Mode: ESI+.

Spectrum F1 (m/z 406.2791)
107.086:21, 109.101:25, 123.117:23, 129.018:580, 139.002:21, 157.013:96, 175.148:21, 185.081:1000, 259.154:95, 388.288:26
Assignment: Likely formula C20H36O7 ([M+NH4]+, ion C20H40NO7+). It comes off at 9.7 min.
Annotated peaks: m/z 259.154 C13H23O5+ (loss of C7H17NO2); m/z 185.081 C9H13O4+; m/z 157.013 C6H5O5+; m/z 129.018 C5H5O4+
Structure candidates for C20H36O7 [M+NH4]+, most likely first: 28% CCCCCCOC(=O)C(O)(CC(=O)OCCCC)CC(=O)OCCCC; 15% CCCCCCOC(=O)CC(O)(CC(=O)OCCCC)C(=O)OCCCC (in silico); 4% tributyl 2-ethoxypropane-1,2,3-tricarboxylate, CCCCOC(=O)CC(CC(=O)OCCCC)(OCC)C(=O)OCCCC; 53% something else

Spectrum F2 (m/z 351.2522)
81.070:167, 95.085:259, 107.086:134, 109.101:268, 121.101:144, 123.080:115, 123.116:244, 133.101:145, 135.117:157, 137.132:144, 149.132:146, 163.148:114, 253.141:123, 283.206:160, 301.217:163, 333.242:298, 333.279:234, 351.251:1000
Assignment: Composition C21H35O4+; not identified further. It comes off at 10.0 min.
Annotated peaks: m/z 351.251 C21H35O4+ (precursor); m/z 333.242 C21H33O3+ (loss of H2O); m/z 163.148 C12H19+ (loss of C9H16O4); m/z 149.132 C11H17+; m/z 137.132 C10H17+; m/z 135.117 C10H15+; m/z 133.101 C10H13+; m/z 123.116 C9H15+; m/z 123.080 C8H11O+; m/z 121.101 C9H13+; m/z 109.101 C8H13+; m/z 107.086 C8H11+; m/z 95.085 C7H11+; m/z 81.070 C6H9+

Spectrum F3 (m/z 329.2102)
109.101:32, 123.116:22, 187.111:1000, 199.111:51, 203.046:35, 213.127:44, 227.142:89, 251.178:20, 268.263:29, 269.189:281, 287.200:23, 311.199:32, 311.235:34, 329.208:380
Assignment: Level 3: related to the [M+H]+ ion of 1,4a-dimethyl-9-oxo-7-propan-2-yl-3,4,10,10a-tetrahydro-2H-phenanthrene-1-carboxylic acid, CC(C)c1ccc2c(c1)C(=O)CC1C(C)(C(=O)O)CCCC21C, with +CH2 (+14.0157 Da). Likely C21H28O3, observed as [M+H]+. The link is tentative. It comes off at 10.0 min.
Annotated peaks: m/z 329.208 C21H29O3+ (precursor); m/z 269.189 C19H25O+ (loss of C2H4O2); m/z 227.142 C16H19O+ (loss of C5H10O2); m/z 213.127 C15H17O+ (loss of C6H12O2); m/z 199.111 C14H15O+ (loss of C7H14O2); m/z 187.111 C13H15O+ (loss of C8H14O2)

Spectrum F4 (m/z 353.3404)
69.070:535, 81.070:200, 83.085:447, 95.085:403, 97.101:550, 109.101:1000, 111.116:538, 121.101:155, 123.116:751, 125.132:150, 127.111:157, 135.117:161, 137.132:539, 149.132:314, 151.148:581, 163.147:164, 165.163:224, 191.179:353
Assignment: Likely formula C23H44O2 ([M+H]+, ion C23H45O2+). It comes off at 10.8 min.
Annotated peaks: m/z 191.179 C14H23+ (loss of C9H22O2); m/z 165.163 C12H21+ (loss of C11H24O2); m/z 163.147 C12H19+ (loss of C11H26O2); m/z 151.148 C11H19+; m/z 149.132 C11H17+; m/z 137.132 C10H17+; m/z 135.117 C10H15+; m/z 127.111 C8H15O+; m/z 125.132 C9H17+; m/z 123.116 C9H15+; m/z 121.101 C9H13+; m/z 111.116 C8H15+; m/z 109.101 C8H13+; m/z 97.101 C7H13+; m/z 95.085 C7H11+; m/z 83.085 C6H11+; m/z 81.070 C6H9+; m/z 69.070 C5H9+

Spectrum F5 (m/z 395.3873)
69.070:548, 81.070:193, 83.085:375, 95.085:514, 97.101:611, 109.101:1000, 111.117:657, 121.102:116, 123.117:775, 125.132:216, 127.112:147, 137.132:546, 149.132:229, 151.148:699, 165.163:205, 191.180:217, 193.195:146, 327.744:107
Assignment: Likely formula C26H50O2 ([M+H]+, ion C26H51O2+). It comes off at 11.3 min.
Annotated peaks: m/z 193.195 C14H25+; m/z 165.163 C12H21+; m/z 151.148 C11H19+; m/z 149.132 C11H17+; m/z 137.132 C10H17+; m/z 127.112 C8H15O+; m/z 125.132 C9H17+; m/z 123.117 C9H15+; m/z 121.102 C9H13+; m/z 111.117 C8H15+; m/z 109.101 C8H13+; m/z 97.101 C7H13+; m/z 95.085 C7H11+; m/z 83.085 C6H11+; m/z 81.070 C6H9+; m/z 69.070 C5H9+

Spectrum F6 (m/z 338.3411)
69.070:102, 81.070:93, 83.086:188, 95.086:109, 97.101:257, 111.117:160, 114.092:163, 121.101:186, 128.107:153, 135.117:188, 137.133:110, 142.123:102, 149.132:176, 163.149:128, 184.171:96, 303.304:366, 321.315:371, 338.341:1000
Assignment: Likely formula C22H43NO ([M+H]+, ion C22H44NO+). Class: Fatty Acyls. It comes off at 13.5 min.
Annotated peaks: m/z 338.341 C22H44NO+ (precursor); m/z 321.315 C22H41O+ (loss of NH3); m/z 303.304 C22H39+ (loss of H2O + NH3); m/z 149.132 C11H17+ (loss of C11H27NO); m/z 142.123 C8H16NO+ (loss of C14H28); m/z 137.133 C10H17+; m/z 135.117 C10H15+; m/z 128.107 C7H14NO+; m/z 121.101 C9H13+; m/z 114.092 C6H12NO+; m/z 111.117 C8H15+; m/z 97.101 C7H13+; m/z 95.086 C7H11+; m/z 83.086 C6H11+; m/z 81.070 C6H9+; m/z 69.070 C5H9+

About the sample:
Source given for the study: environmental samples
Mass spectrometer: LTQ Orbitrap Elite
Material: sea spray aerosol on filter
Data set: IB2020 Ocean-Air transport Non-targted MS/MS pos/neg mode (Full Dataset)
